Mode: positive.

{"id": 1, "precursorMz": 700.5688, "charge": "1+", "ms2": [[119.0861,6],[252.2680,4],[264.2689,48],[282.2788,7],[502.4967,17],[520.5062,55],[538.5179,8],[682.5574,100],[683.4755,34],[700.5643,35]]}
Head-group and chain ions give hexosylceramide: HexCer 18:1;O2/16:0, C40H77NO8, [M+H]+. tR 6.2 min.
Peak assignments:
  119.0861: C9H11+
  252.2680: C17H34N+
  264.2689: C18H34N+
  282.2788: C18H36NO+
  502.4967: C34H64NO+
  520.5062: C34H66NO2+
  538.5179: C34H68NO3+

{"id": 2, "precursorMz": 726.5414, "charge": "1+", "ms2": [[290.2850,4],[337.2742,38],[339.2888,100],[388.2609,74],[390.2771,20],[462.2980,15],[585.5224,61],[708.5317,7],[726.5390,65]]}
Likely formula C41H76NO7P ([M+H]+, ion C41H77NO7P+). Class: Glycerophospholipids. Estimated probability 0.99. tR 6.9 min.
Peak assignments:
  290.2850: C20H36N+
  337.2742: C21H37O3+
  339.2888: C21H39O3+
  388.2609: C20H39NO4P+
  462.2980: C23H45NO6P+
  585.5224: C39H69O3+
  708.5317: C41H75NO6P+
  726.5390: C41H77NO7P+ (precursor)

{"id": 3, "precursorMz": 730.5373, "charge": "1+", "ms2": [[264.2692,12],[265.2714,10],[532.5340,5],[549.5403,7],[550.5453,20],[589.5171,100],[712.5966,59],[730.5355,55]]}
PE 35:2, C40H76NO8P, [M+H]+; phosphatidylethanolamine by its class-specific fragments. tR 6.8 min.
Peak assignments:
  264.2692: C18H34N+
  589.5171: C38H69O4+
  730.5355: C40H77NO8P+ (precursor)

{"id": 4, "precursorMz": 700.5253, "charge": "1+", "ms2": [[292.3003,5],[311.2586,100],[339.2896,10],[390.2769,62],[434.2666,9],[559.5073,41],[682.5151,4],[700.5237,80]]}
Likely formula C39H74NO7P ([M+H]+, ion C39H75NO7P+). Class: Glycerophospholipids. Estimated probability 1.00. tR 6.8 min.
Peak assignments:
  292.3003: C20H38N+
  311.2586: C19H35O3+
  339.2896: C21H39O3+
  390.2769: C20H41NO4P+
  434.2666: C21H41NO6P+
  559.5073: C37H67O3+
  682.5151: C39H73NO6P+
  700.5237: C39H75NO7P+ (precursor)

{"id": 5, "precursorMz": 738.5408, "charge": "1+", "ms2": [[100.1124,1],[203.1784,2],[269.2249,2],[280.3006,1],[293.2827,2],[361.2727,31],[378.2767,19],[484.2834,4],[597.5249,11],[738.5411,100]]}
Likely formula C42H76NO7P ([M+H]+, ion C42H77NO7P+). Class: Glycerophospholipids. Estimated probability 0.99. tR 7.1 min.
Peak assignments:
  100.1124: C6H14N+
  203.1784: C15H23+
  269.2249: C20H29+
  280.3006: C19H38N+
  293.2827: C20H37O+
  361.2727: C23H37O3+
  378.2767: C19H41NO4P+
  484.2834: C25H43NO6P+
  597.5249: C40H69O3+
  738.5411: C42H77NO7P+ (precursor)

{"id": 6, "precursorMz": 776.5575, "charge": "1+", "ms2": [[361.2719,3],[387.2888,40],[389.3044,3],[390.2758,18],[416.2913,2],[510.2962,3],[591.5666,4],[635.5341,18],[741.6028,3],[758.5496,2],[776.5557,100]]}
Likely formula C45H78NO7P ([M+H]+, ion C45H79NO7P+). Class: Glycerophospholipids. Estimated probability 0.99. tR 7.0 min.
Peak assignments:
  361.2719: C23H37O3+
  387.2888: C25H39O3+
  389.3044: C25H41O3+
  390.2758: C20H41NO4P+
  416.2913: C22H43NO4P+
  510.2962: C27H45NO6P+
  758.5496: C45H77NO6P+
  776.5557: C45H79NO7P+ (precursor)

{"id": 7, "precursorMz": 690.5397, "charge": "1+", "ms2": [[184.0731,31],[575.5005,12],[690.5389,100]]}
ether phosphatidylcholine; PC O-30:1; C38H76NO7P; [M+H]+. tR 6.1 min.
Peak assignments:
  184.0731: C5H15NO4P+
  690.5389: C38H77NO7P+ (precursor)

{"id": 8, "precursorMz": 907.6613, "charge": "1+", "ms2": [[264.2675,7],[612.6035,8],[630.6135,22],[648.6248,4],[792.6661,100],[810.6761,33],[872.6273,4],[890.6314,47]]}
Likely formula C48H91NO11S ([M+NH4]+, ion C48H95N2O11S+). Class: Sphingolipids. Estimated probability 0.98. tR 6.7 min.
Peak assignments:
  264.2675: C18H34N+
  810.6761: C47H90N2O8+•
  872.6273: C48H90NO10S+

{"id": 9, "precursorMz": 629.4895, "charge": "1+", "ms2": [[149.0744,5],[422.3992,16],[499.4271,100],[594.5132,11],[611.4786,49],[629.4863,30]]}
Likely formula C35H68N2O5S ([M+H]+, ion C35H69N2O5S+). Estimated probability 0.98. tR 6.6 min.
Peak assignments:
  149.0744: C5H13N2OS+
  422.3992: C27H52NO2+
  611.4786: C35H67N2O4S+
  629.4863: C35H69N2O5S+ (precursor)
Structure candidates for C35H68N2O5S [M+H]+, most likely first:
  CCCCCCCCCCCCCCCCCCCCCCCC(=O)SCCNC(=O)CCNC(=O)C(O)C(C)(C)CO (in silico) 11%
  something else 89%

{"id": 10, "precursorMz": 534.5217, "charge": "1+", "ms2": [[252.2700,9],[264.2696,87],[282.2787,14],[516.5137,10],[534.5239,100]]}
Ion formula C35H68NO2+; adduct and structure open. Class: Sphingolipids. Estimated probability 1.00. tR 7.2 min.
Peak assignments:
  252.2700: C17H34N+
  264.2696: C18H34N+
  282.2787: C18H36NO+
  516.5137: C35H66NO+
  534.5239: C35H68NO2+ (precursor)

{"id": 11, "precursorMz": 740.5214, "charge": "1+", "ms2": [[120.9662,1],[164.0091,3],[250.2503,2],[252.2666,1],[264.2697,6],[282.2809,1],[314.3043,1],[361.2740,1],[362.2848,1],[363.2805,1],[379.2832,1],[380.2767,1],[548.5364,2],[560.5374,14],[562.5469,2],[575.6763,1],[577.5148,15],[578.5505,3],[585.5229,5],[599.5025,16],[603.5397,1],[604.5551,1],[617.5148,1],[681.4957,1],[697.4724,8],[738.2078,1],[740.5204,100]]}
[M+H]+ of PE 36:4, C41H74NO8P (rule-based lipid annotation). tR 7.0 min.
Peak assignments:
  264.2697: C18H34N+
  282.2809: C18H36NO+
  314.3043: C19H40NO2+
  361.2740: C23H37O3+
  379.2832: C23H39O4+
  560.5374: C37H70NO2+
  578.5505: C37H72NO3+
  585.5229: C39H69O3+
  599.5025: C39H67O4+
  603.5397: C39H71O4+
  617.5148: C39H69O5+
  697.4724: C38H68NO8P+•
  740.5204: C41H75NO8P+ (precursor)

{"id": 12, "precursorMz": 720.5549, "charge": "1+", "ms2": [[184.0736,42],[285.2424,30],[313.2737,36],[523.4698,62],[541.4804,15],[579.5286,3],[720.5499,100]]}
phosphatidylcholine; PC 31:0; C39H78NO8P; [M+H]+. tR 6.5 min.
Peak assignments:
  184.0736: C5H15NO4P+
  285.2424: C17H33O3+
  313.2737: C19H37O3+
  523.4698: C33H63O4+
  541.4804: C33H65O5+
  720.5499: C39H79NO8P+ (precursor)

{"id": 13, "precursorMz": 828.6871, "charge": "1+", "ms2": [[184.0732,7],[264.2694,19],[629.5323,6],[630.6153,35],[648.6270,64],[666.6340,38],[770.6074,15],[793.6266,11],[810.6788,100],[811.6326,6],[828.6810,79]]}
Likely formula C48H93NO9 ([M+H]+, ion C48H94NO9+). Estimated probability 0.95. tR 7.1 min.
Peak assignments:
  264.2694: C18H34N+
  629.5323: C37H73O7+
  630.6153: C42H80NO2+
  648.6270: C42H82NO3+
  666.6340: C46H82O2+•
  810.6788: C48H92NO8+

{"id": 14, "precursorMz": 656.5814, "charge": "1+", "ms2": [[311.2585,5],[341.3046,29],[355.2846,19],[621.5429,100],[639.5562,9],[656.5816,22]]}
Best ion formula, uncertain: C39H78NO6+. tR 7.1 min.
Peak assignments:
  311.2585: C19H35O3+
  341.3046: C21H41O3+
  355.2846: C21H39O4+
  621.5429: C39H73O5+
  639.5562: C39H75O6+
  656.5816: C39H78NO6+ (precursor)

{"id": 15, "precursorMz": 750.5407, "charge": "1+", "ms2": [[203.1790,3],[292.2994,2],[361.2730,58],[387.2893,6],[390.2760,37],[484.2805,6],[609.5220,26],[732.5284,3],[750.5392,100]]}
Likely formula C43H76NO7P ([M+H]+, ion C43H77NO7P+). Class: Glycerophospholipids. Estimated probability 0.99. tR 6.9 min.
Peak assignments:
  203.1790: C15H23+
  292.2994: C20H38N+
  361.2730: C23H37O3+
  387.2893: C25H39O3+
  390.2760: C20H41NO4P+
  484.2805: C25H43NO6P+
  732.5284: C43H75NO6P+
  750.5392: C43H77NO7P+ (precursor)

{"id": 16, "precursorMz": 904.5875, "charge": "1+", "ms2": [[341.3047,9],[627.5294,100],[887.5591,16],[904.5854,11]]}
Likely formula C47H83O13P ([M+NH4]+, ion C47H87NO13P+). Class: Glycerophospholipids. Estimated probability 0.99. tR 5.9 min.
Peak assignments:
  341.3047: C21H41O3+
  887.5591: C47H84O13P+
  904.5854: C47H87NO13P+ (precursor)

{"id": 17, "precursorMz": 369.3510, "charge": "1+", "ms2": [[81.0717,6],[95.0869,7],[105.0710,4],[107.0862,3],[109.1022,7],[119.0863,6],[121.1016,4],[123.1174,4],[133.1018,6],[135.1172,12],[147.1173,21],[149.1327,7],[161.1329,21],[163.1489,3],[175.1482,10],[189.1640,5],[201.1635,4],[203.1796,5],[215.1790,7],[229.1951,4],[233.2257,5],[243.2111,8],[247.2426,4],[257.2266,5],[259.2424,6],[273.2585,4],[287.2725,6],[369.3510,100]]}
Ion formula C27H45+; adduct and structure open. Class: Steroids and steroid derivatives. Estimated probability 1.00. tR 6.1 min.
Peak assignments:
  95.0869: C7H11+
  105.0710: C8H9+
  107.0862: C8H11+
  109.1022: C8H13+
  119.0863: C9H11+
  121.1016: C9H13+
  123.1174: C9H15+
  133.1018: C10H13+
  135.1172: C10H15+
  147.1173: C11H15+
  149.1327: C11H17+
  161.1329: C12H17+
  163.1489: C12H19+
  175.1482: C13H19+
  189.1640: C14H21+
  201.1635: C15H21+
  203.1796: C15H23+
  215.1790: C16H23+
  229.1951: C17H25+
  233.2257: C17H29+
  243.2111: C18H27+
  247.2426: C18H31+
  257.2266: C19H29+
  259.2424: C19H31+
  273.2585: C20H33+
  287.2725: C21H35+
  369.3510: C27H45+ (precursor)

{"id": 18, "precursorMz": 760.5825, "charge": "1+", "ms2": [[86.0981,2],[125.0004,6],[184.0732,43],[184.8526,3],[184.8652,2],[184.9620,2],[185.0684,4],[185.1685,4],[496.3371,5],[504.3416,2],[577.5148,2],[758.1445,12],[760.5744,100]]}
Lipid: PC 34:1 (C42H82NO8P, [M+H]+). tR 6.9 min.
Peak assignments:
  125.0004: C2H6O4P+
  184.0732: C5H15NO4P+
  496.3371: C24H51NO7P+

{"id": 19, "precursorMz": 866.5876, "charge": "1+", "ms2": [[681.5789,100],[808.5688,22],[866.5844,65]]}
Fragments are those of a phosphatidylserine. Mass fits PS 42:5, C48H84NO10P, as [M+H]+. tR 6.4 min.
Peak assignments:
  808.5688: C46H81O9P+•
  866.5844: C48H85NO10P+ (precursor)

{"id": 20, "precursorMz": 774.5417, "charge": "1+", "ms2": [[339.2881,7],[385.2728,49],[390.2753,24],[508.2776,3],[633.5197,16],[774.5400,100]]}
Likely formula C45H76NO7P ([M+H]+, ion C45H77NO7P+). Class: Glycerophospholipids. Estimated probability 1.00. tR 6.8 min.
Peak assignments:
  339.2881: C21H39O3+
  390.2753: C20H41NO4P+
  774.5400: C45H77NO7P+ (precursor)

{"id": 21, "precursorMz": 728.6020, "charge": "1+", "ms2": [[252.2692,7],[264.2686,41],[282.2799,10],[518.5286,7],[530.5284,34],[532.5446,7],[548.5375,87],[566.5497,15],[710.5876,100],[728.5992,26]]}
Level 3: HexCer 18:1;O2/18:0 | C42H81NO8 | [M+H]+. tR 6.8 min.
Peak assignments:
  252.2692: C17H34N+
  264.2686: C18H34N+
  282.2799: C18H36NO+
  518.5286: C35H68NO+
  530.5284: C36H68NO+
  532.5446: C36H70NO+
  548.5375: C36H70NO2+
  566.5497: C36H72NO3+
  728.5992: C42H82NO8+ (precursor)

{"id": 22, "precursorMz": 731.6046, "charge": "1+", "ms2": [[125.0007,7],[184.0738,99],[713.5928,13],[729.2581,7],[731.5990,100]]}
SM 36:1;O2, C41H83N2O6P, [M+H]+; sphingomyelin by its class-specific fragments. tR 6.7 min.
Peak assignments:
  125.0007: C2H6O4P+
  184.0738: C5H15NO4P+
  713.5928: C41H82N2O5P+
  731.5990: C41H84N2O6P+ (precursor)

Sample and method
Organism: Mus musculus
Material: sciatic nerve
Genotype: wild type
Method: QTOF positive mode
Time: 36 weeks of age
Treatment: control diet
Strain: BKS (C57BLKS/J)
Data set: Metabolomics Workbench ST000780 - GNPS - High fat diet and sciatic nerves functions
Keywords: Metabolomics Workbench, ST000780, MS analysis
